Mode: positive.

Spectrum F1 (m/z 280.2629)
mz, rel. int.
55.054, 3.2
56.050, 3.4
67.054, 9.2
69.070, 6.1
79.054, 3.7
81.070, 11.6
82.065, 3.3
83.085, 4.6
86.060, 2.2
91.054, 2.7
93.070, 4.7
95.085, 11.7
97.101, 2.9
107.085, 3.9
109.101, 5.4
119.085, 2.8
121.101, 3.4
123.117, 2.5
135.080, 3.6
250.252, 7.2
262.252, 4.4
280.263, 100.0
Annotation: The ion is C18H34NO+. RT = 5.9 min.
Peaks:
  m/z 55.054 C4H7+
  m/z 56.050 C3H6N+
  m/z 67.054 C5H7+
  m/z 69.070 C5H9+
  m/z 79.054 C6H7+
  m/z 81.070 C6H9+ (loss of C12H25NO)
  m/z 82.065 C5H8N+ (loss of C13H26O)
  m/z 83.085 C6H11+ (loss of C12H23NO)
  m/z 86.060 C4H8NO+ (loss of C14H26)
  m/z 91.054 C7H7+ (loss of C11H27NO)
  m/z 93.070 C7H9+ (loss of C11H25NO)
  m/z 95.085 C7H11+ (loss of C11H23NO)
  m/z 97.101 C7H13+ (loss of C11H21NO)
  m/z 107.085 C8H11+ (loss of C10H23NO)
  m/z 109.101 C8H13+ (loss of C10H21NO)
  m/z 119.085 C9H11+ (loss of C9H23NO)
  m/z 123.117 C9H15+ (loss of C9H19NO)
  m/z 135.080 C9H11O+ (loss of C9H23N)
  m/z 250.252 C17H32N+ (loss of CH2O)
  m/z 262.252 C18H32N+ (loss of H2O)
  m/z 280.263 C18H34NO+ precursor

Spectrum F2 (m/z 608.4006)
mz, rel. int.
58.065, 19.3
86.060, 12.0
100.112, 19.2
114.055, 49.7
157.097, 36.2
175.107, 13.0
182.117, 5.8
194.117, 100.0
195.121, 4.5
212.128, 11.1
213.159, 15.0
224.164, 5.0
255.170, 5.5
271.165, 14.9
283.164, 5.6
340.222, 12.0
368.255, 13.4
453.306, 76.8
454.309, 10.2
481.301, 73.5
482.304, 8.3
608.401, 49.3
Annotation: The ion is C31H54N5O7+. Likely class: Peptidomimetics. RT = 5.9 min.
Peaks:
  m/z 58.065 C3H8N+
  m/z 86.060 C4H8NO+
  m/z 100.112 C6H14N+
  m/z 114.055 C5H8NO2+
  m/z 157.097 C7H13N2O2+
  m/z 175.107 C7H15N2O3+
  m/z 182.117 C10H16NO2+
  m/z 194.117 C11H16NO2+
  m/z 212.128 C11H18NO3+
  m/z 213.159 C11H21N2O2+
  m/z 224.164 C13H22NO2+
  m/z 255.170 C13H23N2O3+
  m/z 271.165 C13H23N2O4+
  m/z 283.164 C14H23N2O4+
  m/z 340.222 C17H30N3O4+
  m/z 368.255 C19H34N3O4+
  m/z 453.306 C23H41N4O5+ (loss of C8H13NO2)
  m/z 481.301 C24H41N4O6+ (loss of C7H13NO)
  m/z 608.401 C31H54N5O7+ precursor

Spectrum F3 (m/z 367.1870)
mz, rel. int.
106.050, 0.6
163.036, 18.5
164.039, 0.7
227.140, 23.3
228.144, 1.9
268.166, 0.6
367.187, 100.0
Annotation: Ion C21H28NaO4+, likely [M+Na]+ of C21H28O4; structure open. RT = 5.7 min.
Peaks:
  m/z 163.036 C7H8NaO3+
  m/z 227.140 C14H20NaO+ (loss of C7H8O3)
  m/z 367.187 C21H28NaO4+ precursor
Possible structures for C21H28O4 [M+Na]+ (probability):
  CC1CC(=O)C2=C(O1)OC1(C)CCC3C(C)(C)C=CC(=O)C3(C)C1C2, p=16%
  CC1CC2=C(CC3C(C)(CCC4C(C)(C)C=CC(=O)C43C)O2)C(=O)O1, p=9%
  CC(C=O)=CCCC(C)C1=CCC2(C)OC3=C(CC12)C(=O)CCC3O, p=5%
  none of these, p=70%

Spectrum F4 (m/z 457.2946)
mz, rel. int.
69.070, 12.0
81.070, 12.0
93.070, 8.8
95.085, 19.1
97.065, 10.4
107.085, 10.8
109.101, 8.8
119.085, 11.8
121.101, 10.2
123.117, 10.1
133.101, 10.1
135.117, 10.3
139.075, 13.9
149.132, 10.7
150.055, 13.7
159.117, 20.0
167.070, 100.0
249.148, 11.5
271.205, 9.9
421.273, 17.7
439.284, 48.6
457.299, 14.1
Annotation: The ion is C28H41O5+. RT = 5.9 min.
Peaks:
  m/z 69.070 C5H9+
  m/z 81.070 C6H9+
  m/z 93.070 C7H9+
  m/z 95.085 C7H11+
  m/z 97.065 C6H9O+
  m/z 107.085 C8H11+
  m/z 109.101 C8H13+
  m/z 119.085 C9H11+
  m/z 123.117 C9H15+
  m/z 133.101 C10H13+
  m/z 135.117 C10H15+
  m/z 139.075 C8H11O2+
  m/z 149.132 C11H17+
  m/z 159.117 C12H15+
  m/z 167.070 C9H11O3+
  m/z 249.148 C15H21O3+
  m/z 271.205 C19H27O+ (loss of C9H14O4)
  m/z 421.273 C28H37O3+ (loss of 2 H2O)
  m/z 439.284 C28H39O4+ (loss of H2O)
  m/z 457.299 C28H41O5+ precursor

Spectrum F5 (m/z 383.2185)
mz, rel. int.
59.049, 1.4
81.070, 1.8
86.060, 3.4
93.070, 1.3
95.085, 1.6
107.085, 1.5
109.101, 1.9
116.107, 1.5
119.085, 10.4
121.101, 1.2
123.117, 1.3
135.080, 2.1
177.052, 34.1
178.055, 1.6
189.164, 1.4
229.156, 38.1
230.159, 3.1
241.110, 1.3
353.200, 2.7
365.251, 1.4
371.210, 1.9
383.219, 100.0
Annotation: Ion C22H32NaO4+, likely [M+Na]+ of C22H32O4; structure open. RT = 5.7 min.
Peaks:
  m/z 81.070 C6H9+
  m/z 95.085 C7H11+
  m/z 109.101 C8H13+
  m/z 119.085 C9H11+
  m/z 135.080 C9H11O+
  m/z 177.052 C8H10NaO3+
  m/z 229.156 C14H22NaO+ (loss of C8H10O3)
  m/z 383.219 C22H32NaO4+ precursor

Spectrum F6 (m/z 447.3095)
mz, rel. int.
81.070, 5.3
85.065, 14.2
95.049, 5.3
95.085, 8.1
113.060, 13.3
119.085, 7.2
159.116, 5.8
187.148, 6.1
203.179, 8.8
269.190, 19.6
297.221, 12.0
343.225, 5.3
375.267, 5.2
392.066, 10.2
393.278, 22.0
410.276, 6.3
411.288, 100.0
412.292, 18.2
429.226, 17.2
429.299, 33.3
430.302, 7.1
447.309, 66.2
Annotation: The ion is C27H43O5+. RT = 5.9 min.
Peaks:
  m/z 81.070 C6H9+
  m/z 85.065 C5H9O+
  m/z 95.049 C6H7O+
  m/z 95.085 C7H11+
  m/z 113.060 C6H9O2+
  m/z 119.085 C9H11+
  m/z 159.116 C12H15+
  m/z 187.148 C14H19+
  m/z 203.179 C15H23+
  m/z 269.190 C19H25O+ (loss of C8H18O4)
  m/z 297.221 C21H29O+ (loss of C6H14O4)
  m/z 343.225 C22H31O3+ (loss of C5H12O2)
  m/z 375.267 C27H35O+ (loss of H8O4)
  m/z 393.278 C27H37O2+ (loss of 3 H2O)
  m/z 411.288 C27H39O3+ (loss of 2 H2O)
  m/z 429.299 C27H41O4+ (loss of H2O)
  m/z 447.309 C27H43O5+ precursor

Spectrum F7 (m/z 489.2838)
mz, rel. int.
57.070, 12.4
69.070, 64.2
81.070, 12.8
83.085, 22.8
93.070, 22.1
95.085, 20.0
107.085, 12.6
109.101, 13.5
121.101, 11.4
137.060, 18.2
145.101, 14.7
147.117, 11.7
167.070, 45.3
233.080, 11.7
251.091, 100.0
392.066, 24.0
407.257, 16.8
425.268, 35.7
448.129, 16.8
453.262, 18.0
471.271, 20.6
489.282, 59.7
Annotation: The ion is C28H41O7+. RT = 5.9 min.
Peaks:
  m/z 57.070 C4H9+
  m/z 69.070 C5H9+
  m/z 81.070 C6H9+
  m/z 83.085 C6H11+
  m/z 93.070 C7H9+
  m/z 95.085 C7H11+
  m/z 107.085 C8H11+
  m/z 109.101 C8H13+
  m/z 137.060 C8H9O2+
  m/z 145.101 C11H13+
  m/z 147.117 C11H15+
  m/z 167.070 C9H11O3+
  m/z 233.080 C13H13O4+
  m/z 251.091 C13H15O5+
  m/z 407.257 C27H35O3+ (loss of CH6O4)
  m/z 425.268 C27H37O4+ (loss of CH2O2 + H2O)
  m/z 453.262 C28H37O5+ (loss of 2 H2O)
  m/z 489.282 C28H41O7+ precursor

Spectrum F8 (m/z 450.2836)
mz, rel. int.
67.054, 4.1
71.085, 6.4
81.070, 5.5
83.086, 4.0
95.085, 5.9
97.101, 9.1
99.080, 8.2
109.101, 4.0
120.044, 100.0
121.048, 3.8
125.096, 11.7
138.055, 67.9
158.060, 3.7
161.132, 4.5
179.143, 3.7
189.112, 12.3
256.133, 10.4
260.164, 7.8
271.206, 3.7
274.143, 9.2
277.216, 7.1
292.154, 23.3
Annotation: Ion C25H40NO6+, likely [M+H]+ of C25H39NO6; structure open. RT = 6.0 min.
Peaks:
  m/z 67.054 C5H7+
  m/z 71.085 C5H11+
  m/z 81.070 C6H9+
  m/z 83.086 C6H11+
  m/z 95.085 C7H11+
  m/z 97.101 C7H13+
  m/z 99.080 C6H11O+
  m/z 120.044 C7H6NO+
  m/z 125.096 C8H13O+
  m/z 138.055 C7H8NO2+
  m/z 161.132 C12H17+
  m/z 189.112 C9H17O4+
  m/z 260.164 C16H22NO2+ (loss of C9H18O4)
  m/z 274.143 C16H20NO3+ (loss of C9H20O3)
  m/z 277.216 C18H29O2+ (loss of C7H11NO4)
  m/z 292.154 C16H22NO4+ (loss of C9H18O2)

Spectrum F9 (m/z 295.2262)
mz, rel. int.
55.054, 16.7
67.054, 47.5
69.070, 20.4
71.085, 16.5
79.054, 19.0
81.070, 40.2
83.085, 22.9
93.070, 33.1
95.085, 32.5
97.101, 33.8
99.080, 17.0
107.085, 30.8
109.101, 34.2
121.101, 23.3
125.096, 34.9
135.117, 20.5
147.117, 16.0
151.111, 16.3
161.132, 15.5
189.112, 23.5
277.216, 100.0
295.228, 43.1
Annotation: The ion is C18H31O3+. RT = 5.8 min.
Peaks:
  m/z 55.054 C4H7+
  m/z 67.054 C5H7+
  m/z 69.070 C5H9+
  m/z 71.085 C5H11+
  m/z 79.054 C6H7+
  m/z 81.070 C6H9+
  m/z 83.085 C6H11+
  m/z 93.070 C7H9+
  m/z 95.085 C7H11+
  m/z 97.101 C7H13+ (loss of C11H18O3)
  m/z 99.080 C6H11O+ (loss of C12H20O2)
  m/z 107.085 C8H11+ (loss of C10H20O3)
  m/z 109.101 C8H13+ (loss of C10H18O3)
  m/z 125.096 C8H13O+ (loss of C10H18O2)
  m/z 135.117 C10H15+ (loss of C8H16O3)
  m/z 147.117 C11H15+ (loss of C7H16O3)
  m/z 151.111 C10H15O+ (loss of C8H16O2)
  m/z 161.132 C12H17+ (loss of C6H14O3)
  m/z 277.216 C18H29O2+ (loss of H2O)
  m/z 295.228 C18H31O3+ precursor

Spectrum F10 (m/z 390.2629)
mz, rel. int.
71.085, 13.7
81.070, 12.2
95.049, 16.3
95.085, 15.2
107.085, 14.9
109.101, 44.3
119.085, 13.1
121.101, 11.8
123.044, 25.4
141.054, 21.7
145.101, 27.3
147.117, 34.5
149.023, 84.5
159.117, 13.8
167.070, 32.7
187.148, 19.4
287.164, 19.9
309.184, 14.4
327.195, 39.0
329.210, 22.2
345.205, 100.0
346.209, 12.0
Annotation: The ion is C23H36NO4+. RT = 5.7 min.
Peaks:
  m/z 71.085 C5H11+
  m/z 81.070 C6H9+
  m/z 95.049 C6H7O+
  m/z 95.085 C7H11+
  m/z 107.085 C8H11+
  m/z 109.101 C8H13+
  m/z 119.085 C9H11+
  m/z 123.044 C7H7O2+
  m/z 141.054 C7H9O3+
  m/z 145.101 C11H13+
  m/z 147.117 C11H15+
  m/z 149.023 C8H5O3+
  m/z 159.117 C12H15+
  m/z 167.070 C9H11O3+
  m/z 187.148 C14H19+
  m/z 287.164 C18H23O3+ (loss of C5H13NO)
  m/z 309.184 C21H25O2+ (loss of C2H11NO2)
  m/z 327.195 C21H27O3+ (loss of C2H9NO)
  m/z 329.210 C21H29O3+ (loss of C2H7NO)
  m/z 345.205 C21H29O4+ (loss of C2H7N)

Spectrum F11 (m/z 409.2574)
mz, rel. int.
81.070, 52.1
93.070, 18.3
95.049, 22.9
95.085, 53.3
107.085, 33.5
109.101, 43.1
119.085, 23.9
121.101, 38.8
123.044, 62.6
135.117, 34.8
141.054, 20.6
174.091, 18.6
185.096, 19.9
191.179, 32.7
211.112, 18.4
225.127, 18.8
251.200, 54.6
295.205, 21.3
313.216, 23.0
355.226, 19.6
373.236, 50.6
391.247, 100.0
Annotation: The ion is C23H37O6+. RT = 5.8 min.
Peaks:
  m/z 81.070 C6H9+
  m/z 93.070 C7H9+
  m/z 95.049 C6H7O+
  m/z 95.085 C7H11+
  m/z 107.085 C8H11+
  m/z 109.101 C8H13+
  m/z 119.085 C9H11+
  m/z 123.044 C7H7O2+
  m/z 135.117 C10H15+
  m/z 141.054 C7H9O3+
  m/z 185.096 C13H13O+
  m/z 191.179 C14H23+
  m/z 211.112 C15H15O+ (loss of C8H22O5)
  m/z 251.200 C16H27O2+ (loss of C7H10O4)
  m/z 295.205 C21H27O+ (loss of C2H10O5)
  m/z 313.216 C21H29O2+ (loss of C2H8O4)
  m/z 355.226 C23H31O3+ (loss of 3 H2O)
  m/z 373.236 C23H33O4+ (loss of 2 H2O)
  m/z 391.247 C23H35O5+ (loss of H2O)

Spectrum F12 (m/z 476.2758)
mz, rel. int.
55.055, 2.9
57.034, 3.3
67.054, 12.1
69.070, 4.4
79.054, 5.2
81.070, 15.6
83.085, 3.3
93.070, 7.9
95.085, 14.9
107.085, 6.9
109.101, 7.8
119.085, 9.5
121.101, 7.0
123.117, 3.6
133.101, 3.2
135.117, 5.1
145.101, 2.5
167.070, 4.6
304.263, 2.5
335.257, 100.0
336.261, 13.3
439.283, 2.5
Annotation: LPE 18:3, C23H42NO7P, [M+H]+; lysophosphatidylethanolamine by its class-specific fragments. Double-bond position and branching are not determined. RT = 5.8 min.
Peaks:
  m/z 67.054 C5H7+
  m/z 69.070 C5H9+
  m/z 79.054 C6H7+
  m/z 81.070 C6H9+
  m/z 93.070 C7H9+
  m/z 95.085 C7H11+
  m/z 107.085 C8H11+
  m/z 109.101 C8H13+
  m/z 119.085 C9H11+
  m/z 135.117 C10H15+
  m/z 167.070 C9H11O3+
  m/z 335.257 C21H35O3+ (loss of C2H8NO4P)

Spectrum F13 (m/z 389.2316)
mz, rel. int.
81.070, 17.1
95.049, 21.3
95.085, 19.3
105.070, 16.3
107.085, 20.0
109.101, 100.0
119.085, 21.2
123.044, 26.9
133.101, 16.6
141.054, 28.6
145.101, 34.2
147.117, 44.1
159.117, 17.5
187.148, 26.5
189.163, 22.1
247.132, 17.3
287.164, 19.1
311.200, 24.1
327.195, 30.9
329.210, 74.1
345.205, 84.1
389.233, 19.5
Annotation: The ion is C23H33O5+. Likely class: Prenol lipids. RT = 5.6 min.
Peaks:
  m/z 81.070 C6H9+
  m/z 95.049 C6H7O+
  m/z 95.085 C7H11+
  m/z 105.070 C8H9+
  m/z 107.085 C8H11+
  m/z 109.101 C8H13+
  m/z 119.085 C9H11+
  m/z 123.044 C7H7O2+
  m/z 133.101 C10H13+
  m/z 141.054 C7H9O3+
  m/z 145.101 C11H13+
  m/z 147.117 C11H15+
  m/z 159.117 C12H15+
  m/z 187.148 C14H19+
  m/z 189.163 C14H21+
  m/z 247.132 C15H19O3+ (loss of C8H14O2)
  m/z 287.164 C18H23O3+ (loss of C5H10O2)
  m/z 311.200 C21H27O2+ (loss of C2H6O3)
  m/z 327.195 C21H27O3+ (loss of C2H6O2)
  m/z 329.210 C21H29O3+ (loss of C2H4O2)
  m/z 345.205 C21H29O4+ (loss of C2H4O)
  m/z 389.233 C23H33O5+ precursor

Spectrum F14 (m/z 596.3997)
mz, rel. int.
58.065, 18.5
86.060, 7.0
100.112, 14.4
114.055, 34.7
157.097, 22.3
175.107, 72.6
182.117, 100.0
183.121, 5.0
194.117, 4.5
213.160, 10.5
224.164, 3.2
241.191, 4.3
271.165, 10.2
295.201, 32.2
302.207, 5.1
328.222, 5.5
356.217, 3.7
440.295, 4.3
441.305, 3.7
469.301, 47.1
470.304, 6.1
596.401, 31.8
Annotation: Ion C30H54N5O7+, likely [M+H]+ of C30H53N5O7; structure open. Likely class: Peptidomimetics. RT = 5.9 min.
Peaks:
  m/z 58.065 C3H8N+
  m/z 86.060 C4H8NO+
  m/z 100.112 C6H14N+
  m/z 114.055 C5H8NO2+
  m/z 157.097 C7H13N2O2+
  m/z 175.107 C7H15N2O3+
  m/z 182.117 C10H16NO2+
  m/z 194.117 C11H16NO2+
  m/z 213.160 C11H21N2O2+
  m/z 241.191 C13H25N2O2+
  m/z 271.165 C13H23N2O4+
  m/z 295.201 C16H27N2O3+
  m/z 302.207 C14H28N3O4+
  m/z 328.222 C16H30N3O4+
  m/z 469.301 C23H41N4O6+ (loss of C7H13NO)
  m/z 596.401 C30H54N5O7+ precursor

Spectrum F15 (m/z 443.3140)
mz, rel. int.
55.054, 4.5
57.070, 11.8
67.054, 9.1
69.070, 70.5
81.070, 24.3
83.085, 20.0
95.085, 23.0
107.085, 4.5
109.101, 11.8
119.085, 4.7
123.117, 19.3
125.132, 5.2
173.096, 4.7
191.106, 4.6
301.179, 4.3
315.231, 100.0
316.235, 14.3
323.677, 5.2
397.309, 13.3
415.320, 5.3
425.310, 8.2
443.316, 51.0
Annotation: The ion is C28H43O4+. RT = 5.8 min.
Peaks:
  m/z 55.054 C4H7+
  m/z 57.070 C4H9+
  m/z 67.054 C5H7+
  m/z 69.070 C5H9+
  m/z 81.070 C6H9+
  m/z 83.085 C6H11+
  m/z 95.085 C7H11+
  m/z 107.085 C8H11+
  m/z 109.101 C8H13+
  m/z 119.085 C9H11+
  m/z 123.117 C9H15+
  m/z 125.132 C9H17+
  m/z 173.096 C12H13O+
  m/z 191.106 C12H15O2+
  m/z 301.179 C19H25O3+ (loss of C9H18O)
  m/z 315.231 C21H31O2+ (loss of C7H12O2)
  m/z 397.309 C27H41O2+ (loss of CH2O2)
  m/z 415.320 C27H43O3+ (loss of CO)
  m/z 443.316 C28H43O4+ precursor

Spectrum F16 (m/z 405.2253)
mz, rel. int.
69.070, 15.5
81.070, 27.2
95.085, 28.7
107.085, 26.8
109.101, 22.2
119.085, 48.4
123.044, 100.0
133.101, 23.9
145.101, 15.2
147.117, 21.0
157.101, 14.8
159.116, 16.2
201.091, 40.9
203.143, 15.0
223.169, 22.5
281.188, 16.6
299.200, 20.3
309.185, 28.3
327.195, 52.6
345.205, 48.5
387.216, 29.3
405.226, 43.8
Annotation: Ion C23H33O6+, likely [M+H]+ of C23H32O6; structure open. Likely class: Prenol lipids. RT = 5.8 min.
Peaks:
  m/z 69.070 C5H9+
  m/z 81.070 C6H9+
  m/z 95.085 C7H11+
  m/z 107.085 C8H11+
  m/z 109.101 C8H13+
  m/z 119.085 C9H11+
  m/z 123.044 C7H7O2+
  m/z 133.101 C10H13+
  m/z 145.101 C11H13+
  m/z 147.117 C11H15+
  m/z 157.101 C12H13+
  m/z 159.116 C12H15+
  m/z 201.091 C13H13O2+
  m/z 203.143 C14H19O+
  m/z 223.169 C14H23O2+ (loss of C9H10O4)
  m/z 299.200 C20H27O2+ (loss of C3H6O4)
  m/z 309.185 C21H25O2+ (loss of C2H8O4)
  m/z 327.195 C21H27O3+ (loss of C2H6O3)
  m/z 345.205 C21H29O4+ (loss of C2H4O2)
  m/z 387.216 C23H31O5+ (loss of H2O)
  m/z 405.226 C23H33O6+ precursor

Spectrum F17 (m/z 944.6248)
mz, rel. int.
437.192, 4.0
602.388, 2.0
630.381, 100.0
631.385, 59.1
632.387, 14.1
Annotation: Unassigned. RT = 5.8 min

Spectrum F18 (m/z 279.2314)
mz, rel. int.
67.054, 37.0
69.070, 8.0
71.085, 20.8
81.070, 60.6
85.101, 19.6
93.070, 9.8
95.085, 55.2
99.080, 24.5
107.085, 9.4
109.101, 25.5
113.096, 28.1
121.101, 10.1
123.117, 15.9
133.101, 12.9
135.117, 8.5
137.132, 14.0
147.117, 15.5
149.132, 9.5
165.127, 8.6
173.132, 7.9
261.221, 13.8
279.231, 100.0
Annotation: The ion is C18H31O2+. Likely class: Fatty Acyls. RT = 5.8 min.
Peaks:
  m/z 67.054 C5H7+
  m/z 69.070 C5H9+
  m/z 71.085 C5H11+
  m/z 81.070 C6H9+ (loss of C12H22O2)
  m/z 85.101 C6H13+ (loss of C12H18O2)
  m/z 93.070 C7H9+ (loss of C11H22O2)
  m/z 95.085 C7H11+ (loss of C11H20O2)
  m/z 99.080 C6H11O+ (loss of C12H20O)
  m/z 107.085 C8H11+ (loss of C10H20O2)
  m/z 109.101 C8H13+ (loss of C10H18O2)
  m/z 113.096 C7H13O+ (loss of C11H18O)
  m/z 123.117 C9H15+ (loss of C9H16O2)
  m/z 133.101 C10H13+ (loss of C8H18O2)
  m/z 135.117 C10H15+ (loss of C8H16O2)
  m/z 137.132 C10H17+ (loss of C8H14O2)
  m/z 147.117 C11H15+ (loss of C7H16O2)
  m/z 149.132 C11H17+ (loss of C7H14O2)
  m/z 165.127 C11H17O+ (loss of C7H14O)
  m/z 261.221 C18H29O+ (loss of H2O)
  m/z 279.231 C18H31O2+ precursor

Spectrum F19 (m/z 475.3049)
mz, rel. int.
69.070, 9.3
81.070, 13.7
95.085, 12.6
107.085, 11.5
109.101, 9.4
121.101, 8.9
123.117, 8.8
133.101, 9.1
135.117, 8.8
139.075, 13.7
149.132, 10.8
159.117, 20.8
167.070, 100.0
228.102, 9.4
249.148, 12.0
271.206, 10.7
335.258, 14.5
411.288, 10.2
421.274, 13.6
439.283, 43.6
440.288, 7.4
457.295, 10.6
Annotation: The ion is C28H43O6+. RT = 5.9 min.
Peaks:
  m/z 69.070 C5H9+
  m/z 81.070 C6H9+
  m/z 95.085 C7H11+
  m/z 107.085 C8H11+
  m/z 109.101 C8H13+
  m/z 123.117 C9H15+
  m/z 133.101 C10H13+
  m/z 135.117 C10H15+
  m/z 139.075 C8H11O2+
  m/z 149.132 C11H17+
  m/z 159.117 C12H15+
  m/z 167.070 C9H11O3+
  m/z 249.148 C15H21O3+
  m/z 271.206 C19H27O+
  m/z 335.258 C21H35O3+ (loss of C7H8O3)
  m/z 411.288 C27H39O3+ (loss of CH2O2 + H2O)
  m/z 421.274 C28H37O3+ (loss of 3 H2O)
  m/z 439.283 C28H39O4+ (loss of 2 H2O)
  m/z 457.295 C28H41O5+ (loss of H2O)

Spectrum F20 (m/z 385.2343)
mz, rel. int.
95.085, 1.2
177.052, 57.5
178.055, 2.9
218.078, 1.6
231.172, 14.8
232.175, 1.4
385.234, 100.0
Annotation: Ion C22H34NaO4+, likely [M+Na]+ of C22H34O4; structure open. Likely class: Prenol lipids. RT = 5.9 min.
Peaks:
  m/z 177.052 C8H10NaO3+
  m/z 231.172 C14H24NaO+ (loss of C8H10O3)
  m/z 385.234 C22H34NaO4+ precursor
Possible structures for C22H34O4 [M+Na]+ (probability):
  Bicycloalternarene 5, COC1CCC(=O)C(CC2C(C(C)=CCC=C(C)C)CCC2(C)O)=C1O, p=7%
  Tricycloalternarene 11b, COC1CCC2=C(CC3C(C(C)CCCC(C)CO)=CCC3(C)O2)C1=O, p=5%
  Tricycloalternarene 11a, COC1CCC(=O)C2=C1OC1(C)CC=C(C(C)CCCC(C)CO)C1C2, p=3%
  none of these, p=85%

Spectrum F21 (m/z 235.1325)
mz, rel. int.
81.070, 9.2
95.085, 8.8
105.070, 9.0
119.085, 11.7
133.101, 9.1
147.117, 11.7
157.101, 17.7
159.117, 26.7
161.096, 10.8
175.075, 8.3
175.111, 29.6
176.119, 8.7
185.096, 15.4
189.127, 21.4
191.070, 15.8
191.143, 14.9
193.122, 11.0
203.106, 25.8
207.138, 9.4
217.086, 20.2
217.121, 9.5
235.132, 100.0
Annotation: The ion is C14H19O3+. Likely class: Pyrans. RT = 5.7 min.
Peaks:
  m/z 81.070 C6H9+ (loss of C8H10O3)
  m/z 95.085 C7H11+ (loss of C7H8O3)
  m/z 105.070 C8H9+ (loss of C6H10O3)
  m/z 119.085 C9H11+ (loss of C5H8O3)
  m/z 133.101 C10H13+ (loss of C4H6O3)
  m/z 147.117 C11H15+ (loss of C3H4O3)
  m/z 157.101 C12H13+ (loss of C2H6O3)
  m/z 159.117 C12H15+ (loss of C2H4O3)
  m/z 161.096 C11H13O+ (loss of C3H6O2)
  m/z 175.075 C11H11O2+ (loss of C3H8O)
  m/z 175.111 C12H15O+ (loss of C2H4O2)
  m/z 176.119 C12H16O+•
  m/z 185.096 C13H13O+ (loss of CH6O2)
  m/z 189.127 C13H17O+ (loss of CH2O2)
  m/z 191.070 C11H11O3+ (loss of C3H8)
  m/z 191.143 C13H19O+ (loss of CO2)
  m/z 193.122 C12H17O2+ (loss of C2H2O)
  m/z 203.106 C13H15O2+ (loss of CH4O)
  m/z 207.138 C13H19O2+ (loss of CO)
  m/z 217.121 C14H17O2+ (loss of H2O)
  m/z 235.132 C14H19O3+ precursor

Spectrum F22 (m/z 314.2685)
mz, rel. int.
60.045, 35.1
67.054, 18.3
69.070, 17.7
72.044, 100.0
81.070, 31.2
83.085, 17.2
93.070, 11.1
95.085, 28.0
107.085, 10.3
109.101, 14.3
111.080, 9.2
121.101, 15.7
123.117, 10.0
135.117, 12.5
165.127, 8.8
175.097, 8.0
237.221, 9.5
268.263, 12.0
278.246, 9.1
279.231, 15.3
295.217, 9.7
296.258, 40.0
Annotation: The ion is C18H36NO3+. RT = 5.9 min.
Peaks:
  m/z 60.045 C2H6NO+
  m/z 67.054 C5H7+
  m/z 69.070 C5H9+
  m/z 72.044 C3H6NO+
  m/z 81.070 C6H9+
  m/z 83.085 C6H11+
  m/z 93.070 C7H9+
  m/z 95.085 C7H11+
  m/z 107.085 C8H11+
  m/z 109.101 C8H13+
  m/z 111.080 C7H11O+
  m/z 123.117 C9H15+ (loss of C9H21NO3)
  m/z 135.117 C10H15+ (loss of C8H21NO3)
  m/z 165.127 C11H17O+ (loss of C7H19NO2)
  m/z 237.221 C16H29O+ (loss of C2H7NO2)
  m/z 268.263 C17H34NO+ (loss of CH2O2)
  m/z 279.231 C18H31O2+ (loss of H2O + NH3)
  m/z 296.258 C18H34NO2+ (loss of H2O)

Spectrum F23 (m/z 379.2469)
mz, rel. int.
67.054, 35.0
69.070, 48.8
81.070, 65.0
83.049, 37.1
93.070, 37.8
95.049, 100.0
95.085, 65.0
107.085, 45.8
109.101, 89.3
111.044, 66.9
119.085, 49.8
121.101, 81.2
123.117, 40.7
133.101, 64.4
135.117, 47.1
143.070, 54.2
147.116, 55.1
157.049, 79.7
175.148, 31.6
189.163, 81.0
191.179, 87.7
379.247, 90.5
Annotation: The ion is C22H35O5+. RT = 5.9 min.
Peaks:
  m/z 67.054 C5H7+
  m/z 69.070 C5H9+
  m/z 81.070 C6H9+
  m/z 83.049 C5H7O+
  m/z 93.070 C7H9+
  m/z 95.049 C6H7O+
  m/z 95.085 C7H11+
  m/z 107.085 C8H11+
  m/z 109.101 C8H13+
  m/z 111.044 C6H7O2+
  m/z 119.085 C9H11+
  m/z 123.117 C9H15+
  m/z 133.101 C10H13+
  m/z 135.117 C10H15+
  m/z 143.070 C7H11O3+
  m/z 147.116 C11H15+
  m/z 157.049 C7H9O4+
  m/z 175.148 C13H19+
  m/z 189.163 C14H21+ (loss of C8H14O5)
  m/z 191.179 C14H23+ (loss of C8H12O5)
  m/z 379.247 C22H35O5+ precursor

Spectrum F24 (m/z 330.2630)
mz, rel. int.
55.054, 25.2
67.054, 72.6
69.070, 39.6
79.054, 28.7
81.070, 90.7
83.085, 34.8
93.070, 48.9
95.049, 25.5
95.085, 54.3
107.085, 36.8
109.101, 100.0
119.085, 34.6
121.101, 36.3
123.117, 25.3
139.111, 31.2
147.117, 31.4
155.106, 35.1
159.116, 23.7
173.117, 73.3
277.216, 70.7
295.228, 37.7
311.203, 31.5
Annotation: Ion C18H36NO4+, likely [M+NH4]+ of C18H32O4; structure open. RT = 5.8 min.
Peaks:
  m/z 55.054 C4H7+
  m/z 67.054 C5H7+
  m/z 69.070 C5H9+
  m/z 79.054 C6H7+
  m/z 81.070 C6H9+
  m/z 83.085 C6H11+
  m/z 93.070 C7H9+
  m/z 95.049 C6H7O+
  m/z 95.085 C7H11+
  m/z 107.085 C8H11+
  m/z 109.101 C8H13+
  m/z 119.085 C9H11+
  m/z 123.117 C9H15+
  m/z 139.111 C9H15O+ (loss of C9H21NO3)
  m/z 147.117 C11H15+ (loss of C7H21NO4)
  m/z 155.106 C9H15O2+ (loss of C9H21NO2)
  m/z 159.116 C12H15+ (loss of C6H21NO4)
  m/z 173.117 C9H17O3+ (loss of C9H19NO)
  m/z 277.216 C18H29O2+ (loss of 2 H2O + NH3)

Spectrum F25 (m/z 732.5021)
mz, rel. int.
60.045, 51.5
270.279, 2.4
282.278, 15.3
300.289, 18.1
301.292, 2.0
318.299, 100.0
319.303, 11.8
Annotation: Unknown. RT = 5.9 min

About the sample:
Species: Alternaria
Instrument: Q Exactive
Preparation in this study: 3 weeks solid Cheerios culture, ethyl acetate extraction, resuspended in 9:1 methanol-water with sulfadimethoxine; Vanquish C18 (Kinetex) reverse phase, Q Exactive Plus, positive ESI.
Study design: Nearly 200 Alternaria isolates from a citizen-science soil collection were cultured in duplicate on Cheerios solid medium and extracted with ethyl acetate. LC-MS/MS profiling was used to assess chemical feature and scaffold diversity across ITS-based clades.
Material: fungal culture extract
Method: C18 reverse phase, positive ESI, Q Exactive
Time: 3 weeks
Extract: ethyl acetate
Dataset: Chemical and Genetic Fungal Diversity
